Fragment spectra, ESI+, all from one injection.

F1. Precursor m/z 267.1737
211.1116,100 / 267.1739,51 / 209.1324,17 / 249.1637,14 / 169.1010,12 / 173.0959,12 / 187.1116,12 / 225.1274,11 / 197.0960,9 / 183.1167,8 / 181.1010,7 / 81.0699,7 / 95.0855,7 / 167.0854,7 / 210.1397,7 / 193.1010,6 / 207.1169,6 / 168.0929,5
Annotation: Composition C19H23O+; not identified further. Estimated probability 0.99. RT = 3.8 min.
Annotated peaks: 267.1739: C19H23O+ (precursor); 249.1637: C19H21+ (H2O lost); 225.1274: C16H17O+ (C3H6 lost); 211.1116: C15H15O+ (C4H8 lost); 209.1324: C16H17+ (C3H6O lost); 207.1169: C16H15+ (C3H8O lost); 197.0960: C14H13O+ (C5H10 lost); 193.1010: C15H13+ (C4H10O lost); 187.1116: C13H15O+ (C6H8 lost); 183.1167: C14H15+ (C5H8O lost); 181.1010: C14H13+ (C5H10O lost); 173.0959: C12H13O+ (C7H10 lost); 169.1010: C13H13+ (C6H10O lost); 167.0854: C13H11+; 95.0855: C7H11+; 81.0699: C6H9+

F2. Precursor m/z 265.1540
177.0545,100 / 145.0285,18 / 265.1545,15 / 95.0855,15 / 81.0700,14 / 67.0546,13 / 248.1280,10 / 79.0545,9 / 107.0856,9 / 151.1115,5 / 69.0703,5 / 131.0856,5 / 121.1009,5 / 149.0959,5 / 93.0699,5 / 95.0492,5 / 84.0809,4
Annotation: Composition C14H21N2O3+; not identified further. Class: Cinnamic acids and derivatives. Estimated probability 1.00. RT = 3.8 min.
Annotated peaks: 265.1545: C14H21N2O3+ (precursor); 248.1280: C14H18NO3+ (NH3 lost); 177.0545: C10H9O3+ (C4H12N2 lost); 151.1115: C10H15O+; 149.0959: C10H13O+; 145.0285: C9H5O2+; 131.0856: C10H11+; 121.1009: C9H13+; 107.0856: C8H11+; 95.0855: C7H11+; 95.0492: C6H7O+; 93.0699: C7H9+; 84.0809: C5H10N+; 81.0700: C6H9+; 79.0545: C6H7+; 69.0703: C5H9+; 67.0546: C5H7+

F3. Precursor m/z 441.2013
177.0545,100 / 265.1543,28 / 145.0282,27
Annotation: [M+H]+, C24H28N2O6, COc1cc(C=CC(=O)NCCCCNC(=O)C=Cc2ccc(O)c(OC)c2)ccc1O, Diferuloyl putrescine [level 2]. RT = 3.7 min.
Annotated peaks: 265.1543: C14H21N2O3+ (piece *NCCCCNC(=O)C=Cc1ccc(O)c(OC)c1); 177.0545: C10H9O3+ feruloyl acylium; 145.0282: C9H5O2+

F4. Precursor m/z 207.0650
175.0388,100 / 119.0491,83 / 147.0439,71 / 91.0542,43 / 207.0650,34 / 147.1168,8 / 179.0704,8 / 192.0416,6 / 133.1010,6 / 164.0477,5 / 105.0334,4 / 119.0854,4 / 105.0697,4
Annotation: Neutral formula C11H12O5 ([M+H-H2O]+); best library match Sinapic acid, SMILES COc1cc(C=CC(=O)O)cc(OC)c1O. Belongs to Phenylpropanoids and polyketides / Cinnamic acids and derivatives. RT = 4.0 min.
Annotated peaks: 207.0650: C11H11O4+ (precursor); 179.0704: C10H11O3+ (CO lost); 175.0388: C10H7O3+ (CH4O lost); 147.0439: C9H7O2+ coumaroyl acylium; 119.0491: C8H7O+ (C3H4O3 lost); 105.0334: C7H5O+; 91.0542: C7H7+ benzyl/tropylium

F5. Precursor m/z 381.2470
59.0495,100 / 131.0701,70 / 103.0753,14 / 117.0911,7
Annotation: Likely formula C18H36O8 ([M+H]+, ion C18H37O8+). Class: Organooxygen compounds. Estimated probability 0.96. RT = 3.9 min.
Annotated peaks: 131.0701: C6H11O3+; 117.0911: C6H13O2+; 103.0753: C5H11O2+; 59.0495: C3H7O+
Ranked candidates for C18H36O8 [M+H]+: CC(O)COC(C)COC(C)COC(C)COC(C)COC(C)C(=O)O (in silico) 0.18; CC(O)COC(C)COC(C)COC(C)C(=O)OC(C)COC(C)CO 0.05; CC(O)COC(C)COC(C)COC(C)COC(C)COCCC(=O)O 0.03; none of these 0.74

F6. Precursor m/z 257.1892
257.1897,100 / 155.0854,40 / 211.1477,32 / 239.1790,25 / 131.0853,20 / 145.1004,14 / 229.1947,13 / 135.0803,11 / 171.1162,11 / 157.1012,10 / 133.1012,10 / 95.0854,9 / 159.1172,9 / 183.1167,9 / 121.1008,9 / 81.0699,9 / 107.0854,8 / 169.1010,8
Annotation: Composition C18H25O+; not identified further. Estimated probability 1.00. RT = 3.9 min.
Annotated peaks: 257.1897: C18H25O+ (precursor); 239.1790: C18H23+ (H2O lost); 229.1947: C17H25+ (CO lost); 211.1477: C16H19+ (C2H6O lost); 183.1167: C14H15+ (C4H10O lost); 171.1162: C13H15+ (C5H10O lost); 169.1010: C13H13+ (C5H12O lost); 159.1172: C12H15+ (C6H10O lost); 157.1012: C12H13+; 155.0854: C12H11+; 145.1004: C11H13+; 135.0803: C9H11O+; 133.1012: C10H13+; 131.0853: C10H11+; 121.1008: C9H13+; 107.0854: C8H11+; 95.0854: C7H11+; 81.0699: C6H9+

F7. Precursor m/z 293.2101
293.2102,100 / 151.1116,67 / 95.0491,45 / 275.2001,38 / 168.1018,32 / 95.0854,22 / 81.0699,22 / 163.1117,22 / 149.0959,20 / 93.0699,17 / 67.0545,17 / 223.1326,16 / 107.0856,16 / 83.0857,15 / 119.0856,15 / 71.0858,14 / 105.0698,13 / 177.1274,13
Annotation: Composition C18H29O3+; not identified further. Estimated probability 1.00. RT = 4.0 min.
Annotated peaks: 293.2102: C18H29O3+ (precursor); 275.2001: C18H27O2+ (H2O lost); 223.1326: C13H19O3+ (C5H10 lost); 177.1274: C12H17O+; 163.1117: C11H15O+; 151.1116: C10H15O+; 149.0959: C10H13O+; 119.0856: C9H11+; 107.0856: C8H11+; 105.0698: C8H9+; 95.0854: C7H11+; 95.0491: C6H7O+; 93.0699: C7H9+; 83.0857: C6H11+; 81.0699: C6H9+; 71.0858: C5H11+; 67.0545: C5H7+

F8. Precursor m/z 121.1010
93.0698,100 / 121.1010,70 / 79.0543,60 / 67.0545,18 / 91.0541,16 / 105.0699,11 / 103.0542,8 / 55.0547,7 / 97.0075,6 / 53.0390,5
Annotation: Composition C9H13+; not identified further. Estimated probability 1.00. RT = 3.7 min.
Annotated peaks: 121.1010: C9H13+ (precursor); 105.0699: C8H9+ (CH4 lost); 93.0698: C7H9+ (C2H4 lost); 91.0541: C7H7+ (C2H6 lost); 79.0543: C6H7+ (C3H6 lost); 67.0545: C5H7+ (C4H6 lost); 55.0547: C4H7+ (C5H6 lost); 53.0390: C4H5+ (C5H8 lost)

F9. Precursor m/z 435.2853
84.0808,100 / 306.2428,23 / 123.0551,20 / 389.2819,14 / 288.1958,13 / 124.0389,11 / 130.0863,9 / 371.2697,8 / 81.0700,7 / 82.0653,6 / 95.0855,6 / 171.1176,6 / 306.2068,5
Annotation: Composition C24H39N2O5+; not identified further. Estimated probability 0.97. RT = 3.8 min.
Annotated peaks: 371.2697: C23H35N2O2+ (CH2O2 + H2O lost); 306.2428: C19H32NO2+; 306.2068: C18H28NO3+; 288.1958: C18H26NO2+; 171.1176: C13H15+; 130.0863: C6H12NO2+; 124.0389: C6H6NO2+; 123.0551: C6H7N2O+; 95.0855: C7H11+; 84.0808: C5H10N+; 82.0653: C5H8N+; 81.0700: C6H9+

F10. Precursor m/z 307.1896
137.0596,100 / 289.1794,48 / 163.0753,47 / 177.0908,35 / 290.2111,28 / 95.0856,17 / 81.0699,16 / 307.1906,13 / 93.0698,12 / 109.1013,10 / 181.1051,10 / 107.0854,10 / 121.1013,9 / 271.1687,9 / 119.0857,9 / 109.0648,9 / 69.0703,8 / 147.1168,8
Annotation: Composition C18H27O4+; not identified further. Estimated probability 0.99. RT = 3.9 min.
Annotated peaks: 307.1906: C18H27O4+ (precursor); 289.1794: C18H25O3+ (H2O lost); 271.1687: C18H23O2+ (2 H2O lost); 177.0908: C11H13O2+; 163.0753: C10H11O2+; 147.1168: C11H15+; 137.0596: C8H9O2+; 121.1013: C9H13+; 119.0857: C9H11+; 109.1013: C8H13+; 109.0648: C7H9O+; 107.0854: C8H11+; 95.0856: C7H11+; 93.0698: C7H9+; 81.0699: C6H9+; 69.0703: C5H9+

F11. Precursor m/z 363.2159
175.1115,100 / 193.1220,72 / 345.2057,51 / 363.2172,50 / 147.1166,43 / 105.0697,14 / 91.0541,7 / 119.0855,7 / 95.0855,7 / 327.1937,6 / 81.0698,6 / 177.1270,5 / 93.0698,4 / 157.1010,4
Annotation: Composition C21H31O5+; not identified further. Estimated probability 1.00. RT = 3.7 min.
Annotated peaks: 363.2172: C21H31O5+ (precursor); 345.2057: C21H29O4+ (H2O lost); 193.1220: C12H17O2+; 177.1270: C12H17O+; 175.1115: C12H15O+; 157.1010: C12H13+; 147.1166: C11H15+; 119.0855: C9H11+; 105.0697: C8H9+; 95.0855: C7H11+; 93.0698: C7H9+; 91.0541: C7H7+; 81.0698: C6H9+

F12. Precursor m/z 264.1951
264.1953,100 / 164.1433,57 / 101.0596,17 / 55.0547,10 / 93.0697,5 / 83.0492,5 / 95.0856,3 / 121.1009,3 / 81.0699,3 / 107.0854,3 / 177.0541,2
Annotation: Composition C16H26NO2+; not identified further. Estimated probability 0.99. RT = 3.6 min.
Annotated peaks: 264.1953: C16H26NO2+ (precursor); 164.1433: C11H18N+; 121.1009: C9H13+; 107.0854: C8H11+; 101.0596: C5H9O2+; 95.0856: C7H11+; 93.0697: C7H9+; 83.0492: C5H7O+; 81.0699: C6H9+; 55.0547: C4H7+

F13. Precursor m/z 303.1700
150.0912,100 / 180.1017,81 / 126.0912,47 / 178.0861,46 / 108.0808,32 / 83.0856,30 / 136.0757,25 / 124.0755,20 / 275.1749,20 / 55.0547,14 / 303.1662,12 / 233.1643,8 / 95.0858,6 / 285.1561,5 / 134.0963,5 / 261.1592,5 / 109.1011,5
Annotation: Composition C17H23N2O3+; not identified further. Estimated probability 0.98. RT = 3.7 min.
Annotated peaks: 275.1749: C16H23N2O2+ (CO lost); 261.1592: C15H21N2O2+ (C2H2O lost); 233.1643: C14H21N2O+ (C3H2O2 lost); 180.1017: C10H14NO2+; 178.0861: C10H12NO2+; 150.0912: C9H12NO+; 136.0757: C8H10NO+; 134.0963: C9H12N+; 126.0912: C7H12NO+; 124.0755: C7H10NO+; 109.1011: C8H13+; 108.0808: C7H10N+; 95.0858: C7H11+; 83.0856: C6H11+; 55.0547: C4H7+

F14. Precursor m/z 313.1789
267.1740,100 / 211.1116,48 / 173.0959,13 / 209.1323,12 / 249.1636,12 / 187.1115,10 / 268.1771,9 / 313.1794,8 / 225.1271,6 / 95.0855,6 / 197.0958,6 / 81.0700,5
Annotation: Composition C20H25O3+; not identified further. Estimated probability 1.00. RT = 3.8 min.
Annotated peaks: 313.1794: C20H25O3+ (precursor); 267.1740: C19H23O+ (CH2O2 lost); 249.1636: C19H21+ (CH2O2 + H2O lost); 225.1271: C16H17O+ (C4H8O2 lost); 211.1116: C15H15O+; 209.1323: C16H17+; 197.0958: C14H13O+; 187.1115: C13H15O+; 173.0959: C12H13O+; 95.0855: C7H11+; 81.0700: C6H9+

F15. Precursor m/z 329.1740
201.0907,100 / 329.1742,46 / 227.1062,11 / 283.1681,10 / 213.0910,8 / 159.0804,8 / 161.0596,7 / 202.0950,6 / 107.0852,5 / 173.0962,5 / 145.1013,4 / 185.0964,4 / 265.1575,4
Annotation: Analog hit: 1,4a-dimethyl-9-oxo-7-propan-2-yl-3,4,10,10a-tetrahydro-2H-phenanthrene-1-carboxylic acid | CC(C)c1ccc2c(c1)C(=O)CC1C(C)(C(=O)O)CCCC21C | [M+H]+ | delta +13.9793 | +O -H2. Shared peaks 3, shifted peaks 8. So [M+H]+ of C20H24O4. Likely change: CH2 oxidized to a carbonyl. Treat the relationship as a lead only. RT = 4.0 min.
Annotated peaks: 329.1742: C20H25O4+ (precursor); 283.1681: C19H23O2+ (CH2O2 lost); 265.1575: C19H21O+ (CH2O2 + H2O lost); 227.1062: C15H15O2+; 213.0910: C14H13O2+; 201.0907: C13H13O2+; 173.0962: C12H13O+; 161.0596: C10H9O2+; 107.0852: C8H11+

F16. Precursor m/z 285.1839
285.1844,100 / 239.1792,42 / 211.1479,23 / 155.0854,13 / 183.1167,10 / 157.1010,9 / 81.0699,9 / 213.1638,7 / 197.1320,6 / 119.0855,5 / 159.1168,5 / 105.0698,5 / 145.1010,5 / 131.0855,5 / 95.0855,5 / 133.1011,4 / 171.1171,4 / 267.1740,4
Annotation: Composition C19H25O2+; not identified further. Estimated probability 1.00. RT = 3.9 min.
Annotated peaks: 285.1844: C19H25O2+ (precursor); 267.1740: C19H23O+ (H2O lost); 239.1792: C18H23+ (CH2O2 lost); 213.1638: C16H21+ (C3H4O2 lost); 211.1479: C16H19+ (C3H6O2 lost); 197.1320: C15H17+ (C4H8O2 lost); 183.1167: C14H15+; 171.1171: C13H15+; 159.1168: C12H15+; 157.1010: C12H13+; 155.0854: C12H11+; 145.1010: C11H13+; 133.1011: C10H13+; 131.0855: C10H11+; 119.0855: C9H11+; 105.0698: C8H9+; 95.0855: C7H11+; 81.0699: C6H9+

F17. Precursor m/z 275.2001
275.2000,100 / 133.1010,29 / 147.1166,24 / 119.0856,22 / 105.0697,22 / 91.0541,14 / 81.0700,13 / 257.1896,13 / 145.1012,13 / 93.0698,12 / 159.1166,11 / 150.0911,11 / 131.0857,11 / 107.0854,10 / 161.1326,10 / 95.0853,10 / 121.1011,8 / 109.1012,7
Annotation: Composition C18H27O2+; not identified further. Class: Fatty Acyls. Estimated probability 1.00. RT = 4.0 min.
Annotated peaks: 275.2000: C18H27O2+ (precursor); 257.1896: C18H25O+ (H2O lost); 161.1326: C12H17+; 159.1166: C12H15+; 147.1166: C11H15+; 145.1012: C11H13+; 133.1010: C10H13+; 131.0857: C10H11+; 121.1011: C9H13+; 119.0856: C9H11+; 109.1012: C8H13+; 107.0854: C8H11+; 105.0697: C8H9+; 95.0853: C7H11+; 93.0698: C7H9+; 91.0541: C7H7+; 81.0700: C6H9+

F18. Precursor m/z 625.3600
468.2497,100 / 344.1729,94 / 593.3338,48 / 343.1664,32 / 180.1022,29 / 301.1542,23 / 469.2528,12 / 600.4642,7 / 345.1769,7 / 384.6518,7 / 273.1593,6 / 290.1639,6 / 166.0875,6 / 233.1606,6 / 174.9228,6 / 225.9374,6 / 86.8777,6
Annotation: Likely formula C34H48N4O7 ([M+H]+, ion C34H49N4O7+). Estimated probability 0.95. RT = 3.9 min.
Annotated peaks: 593.3338: C33H45N4O6+ (CH4O lost); 468.2497: C26H34N3O5+; 344.1729: C19H24N2O4+•; 343.1664: C19H23N2O4+; 301.1542: C17H21N2O3+; 290.1639: C19H20N3+; 273.1593: C16H21N2O2+; 233.1606: C9H21N4O3+; 180.1022: C10H14NO2+

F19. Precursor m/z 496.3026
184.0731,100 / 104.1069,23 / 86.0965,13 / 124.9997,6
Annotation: Lipid PC 15:0 (C23H46NO8P, [M+H]+); chains and positions are not fixed. Estimated probability 0.95. RT = 3.7 min.
Annotated peaks: 184.0731: C5H15NO4P+; 124.9997: C2H6O4P+; 104.1069: C5H14NO+; 86.0965: C5H12N+

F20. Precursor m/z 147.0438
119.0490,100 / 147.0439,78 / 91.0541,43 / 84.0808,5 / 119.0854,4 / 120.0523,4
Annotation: Composition C9H7O2+; not identified further. Possibly formed in the source. Estimated probability 1.00. RT = 3.8 min.
Annotated peaks: 147.0439: C9H7O2+ (precursor); 119.0490: C8H7O+ (CO lost); 91.0541: C7H7+ (C2O2 lost)

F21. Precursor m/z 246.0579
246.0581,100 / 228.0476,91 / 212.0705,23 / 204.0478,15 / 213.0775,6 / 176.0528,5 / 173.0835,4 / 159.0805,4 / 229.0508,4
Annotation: Likely formula C13H11NO2S ([M+H]+, ion C13H12NO2S+). Estimated probability 0.96. RT = 3.9 min.
Annotated peaks: 246.0581: C13H12NO2S+ (precursor); 228.0476: C13H10NOS+ (H2O lost); 212.0705: C13H10NO2+ (H2S lost); 204.0478: C11H10NOS+ (C2H2O lost); 176.0528: C10H10NS+ (C3H2O2 lost); 159.0805: C11H11O+ (C2HNOS lost)

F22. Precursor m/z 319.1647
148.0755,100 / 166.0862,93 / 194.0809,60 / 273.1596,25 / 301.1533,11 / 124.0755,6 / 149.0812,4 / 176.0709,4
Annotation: Likely formula C17H22N2O4 ([M+H]+, ion C17H23N2O4+). Estimated probability 0.86. RT = 3.6 min.
Annotated peaks: 301.1533: C17H21N2O3+ (H2O lost); 273.1596: C16H21N2O2+ (CH2O2 lost); 194.0809: C10H12NO3+; 176.0709: C10H10NO2+; 166.0862: C9H12NO2+; 148.0755: C9H10NO+; 124.0755: C7H10NO+

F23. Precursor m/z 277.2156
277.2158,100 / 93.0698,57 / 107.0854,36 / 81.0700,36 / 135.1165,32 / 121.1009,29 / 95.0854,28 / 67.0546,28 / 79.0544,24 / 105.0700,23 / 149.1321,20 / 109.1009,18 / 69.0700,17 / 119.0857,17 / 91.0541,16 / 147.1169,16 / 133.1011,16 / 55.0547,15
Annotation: Composition C18H29O2+; not identified further. Estimated probability 1.00. RT = 4.0 min.
Annotated peaks: 277.2158: C18H29O2+ (precursor); 149.1321: C11H17+; 147.1169: C11H15+; 135.1165: C10H15+; 133.1011: C10H13+; 121.1009: C9H13+; 119.0857: C9H11+; 109.1009: C8H13+; 107.0854: C8H11+; 105.0700: C8H9+; 95.0854: C7H11+; 93.0698: C7H9+; 91.0541: C7H7+; 81.0700: C6H9+; 79.0544: C6H7+; 69.0700: C5H9+; 67.0546: C5H7+; 55.0547: C4H7+

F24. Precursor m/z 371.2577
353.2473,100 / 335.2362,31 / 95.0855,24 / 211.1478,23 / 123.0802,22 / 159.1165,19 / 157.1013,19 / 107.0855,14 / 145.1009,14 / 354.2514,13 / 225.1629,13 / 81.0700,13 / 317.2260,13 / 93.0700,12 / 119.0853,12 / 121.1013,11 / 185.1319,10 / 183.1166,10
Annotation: Composition C24H35O3+; not identified further. Class: Steroids and steroid derivatives. Estimated probability 1.00. RT = 3.7 min.
Annotated peaks: 353.2473: C24H33O2+ (H2O lost); 335.2362: C24H31O+ (2 H2O lost); 317.2260: C24H29+ (3 H2O lost); 225.1629: C17H21+; 211.1478: C16H19+; 185.1319: C14H17+; 183.1166: C14H15+; 159.1165: C12H15+; 157.1013: C12H13+; 145.1009: C11H13+; 123.0802: C8H11O+; 121.1013: C9H13+; 119.0853: C9H11+; 107.0855: C8H11+; 95.0855: C7H11+; 93.0700: C7H9+; 81.0700: C6H9+

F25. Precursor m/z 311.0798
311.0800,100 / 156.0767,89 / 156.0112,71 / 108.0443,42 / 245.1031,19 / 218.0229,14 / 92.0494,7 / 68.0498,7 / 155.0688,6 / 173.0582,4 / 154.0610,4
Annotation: [M+H]+, C12H14N4O4S, c1(S(=O)(=O)Nc2cc(OC)nc(OC)n2)ccc(N)cc1, Sulfadimethoxine [level 2] Alternative with the same formula: Sulfadoxine (COc1ncnc(NS(=O)(=O)c2ccc(N)cc2)c1OC). RT = 3.6 min.
Annotated peaks: 311.0800: C12H15N4O4S+ (precursor); 245.1031: C12H13N4O2+ (H2O2S lost); 218.0229: C6H8N3O4S+ (C6H7N lost); 156.0767: C6H10N3O2+; 156.0112: C6H6NO2S+; 154.0610: C6H8N3O2+; 108.0443: C6H6NO+; 92.0494: C6H6N+

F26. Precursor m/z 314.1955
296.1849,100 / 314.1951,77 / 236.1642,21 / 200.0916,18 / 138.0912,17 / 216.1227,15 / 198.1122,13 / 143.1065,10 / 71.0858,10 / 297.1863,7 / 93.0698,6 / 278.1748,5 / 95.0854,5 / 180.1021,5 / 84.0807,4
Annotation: Likely formula C16H27NO5 ([M+H]+, ion C16H28NO5+). Estimated probability 0.79. RT = 3.7 min.
Annotated peaks: 314.1951: C16H28NO5+ (precursor); 296.1849: C16H26NO4+ (H2O lost); 278.1748: C16H24NO3+ (2 H2O lost); 236.1642: C14H22NO2+ (C2H6O3 lost); 216.1227: C10H18NO4+ (C6H10O lost); 200.0916: C9H14NO4+; 198.1122: C10H16NO3+; 180.1021: C10H14NO2+; 143.1065: C8H15O2+; 138.0912: C8H12NO+; 95.0854: C7H11+; 93.0698: C7H9+; 84.0807: C5H10N+; 71.0858: C5H11+

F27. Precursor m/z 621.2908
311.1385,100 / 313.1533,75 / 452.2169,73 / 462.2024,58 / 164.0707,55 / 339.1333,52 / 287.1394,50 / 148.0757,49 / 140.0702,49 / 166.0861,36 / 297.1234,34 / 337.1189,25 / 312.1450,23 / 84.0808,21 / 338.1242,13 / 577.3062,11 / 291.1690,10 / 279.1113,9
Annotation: Likely formula C33H40N4O8 ([M+H]+, ion C33H41N4O8+). Class: Tetrapyrroles and derivatives. Estimated probability 0.95. RT = 3.7 min.
Annotated peaks: 462.2024: C26H28N3O5+; 452.2169: C25H30N3O5+; 339.1333: C19H19N2O4+; 338.1242: C16H20NO7+; 337.1189: C19H17N2O4+; 313.1533: C18H21N2O3+; 312.1450: C15H22NO6+; 311.1385: C18H19N2O3+; 297.1234: C17H17N2O3+; 291.1690: C16H23N2O3+; 287.1394: C16H19N2O3+; 166.0861: C9H12NO2+; 164.0707: C9H10NO2+; 148.0757: C9H10NO+; 140.0702: C7H10NO2+; 84.0808: C5H10N+

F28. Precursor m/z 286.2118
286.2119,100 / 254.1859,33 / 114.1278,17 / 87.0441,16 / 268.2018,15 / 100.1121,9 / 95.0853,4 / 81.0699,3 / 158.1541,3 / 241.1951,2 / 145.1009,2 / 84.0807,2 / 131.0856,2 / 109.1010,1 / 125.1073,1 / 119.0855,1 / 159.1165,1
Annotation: Formula only (level 4): C14H27N3O3, [M+H]+. RT = 3.7 min.
Annotated peaks: 286.2119: C14H28N3O3+ (precursor); 268.2018: C14H26N3O2+ (H2O lost); 254.1859: C13H24N3O2+ (CH4O lost); 159.1165: C12H15+; 158.1541: C9H20NO+; 145.1009: C11H13+; 131.0856: C10H11+; 125.1073: C7H13N2+; 119.0855: C9H11+; 114.1278: C7H16N+; 109.1010: C8H13+; 100.1121: C6H14N+; 95.0853: C7H11+; 87.0441: C4H7O2+; 84.0807: C5H10N+; 81.0699: C6H9+

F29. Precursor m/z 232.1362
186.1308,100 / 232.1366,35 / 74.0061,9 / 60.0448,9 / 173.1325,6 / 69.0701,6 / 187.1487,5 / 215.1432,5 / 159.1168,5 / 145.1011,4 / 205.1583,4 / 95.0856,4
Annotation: Likely formula C11H21NO2S ([M+H]+, ion C11H22NO2S+). Class: Carboxylic acids and derivatives. Estimated probability 0.92. RT = 3.8 min.
Annotated peaks: 232.1366: C11H22NO2S+ (precursor); 186.1308: C10H20NS+ (CH2O2 lost); 145.1011: C11H13+ (H9NO2S lost); 95.0856: C7H11+; 74.0061: C2H4NS+; 69.0701: C5H9+; 60.0448: C2H6NO+
Ranked candidates for C11H21NO2S [M+H]+: 2-heptyl-1,3-thiazolidine-4-carboxylic acid, CCCCCCCC1NC(C(=O)O)CS1 0.35; 2-hexyl-1,3-thiazinane-4-carboxylic acid, CCCCCCC1NC(C(=O)O)CCS1 0.03; none of these 0.62

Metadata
Organism: Mus musculus
Instrument: Q Exactive
Sample: material: stool; time: surgery; treatment: MV; sleep: sleep deprivation; extract: methanol-water (1:1); latitude and longitude as deposited: 42.06 N, 87.67 W; strain: C57BL/6N; method: C18 reverse phase, positive mode, Q Exactive
Project: ONR Primary - Stool
Tags: sleep, GNPS, ONR, Stool, Metabolomics
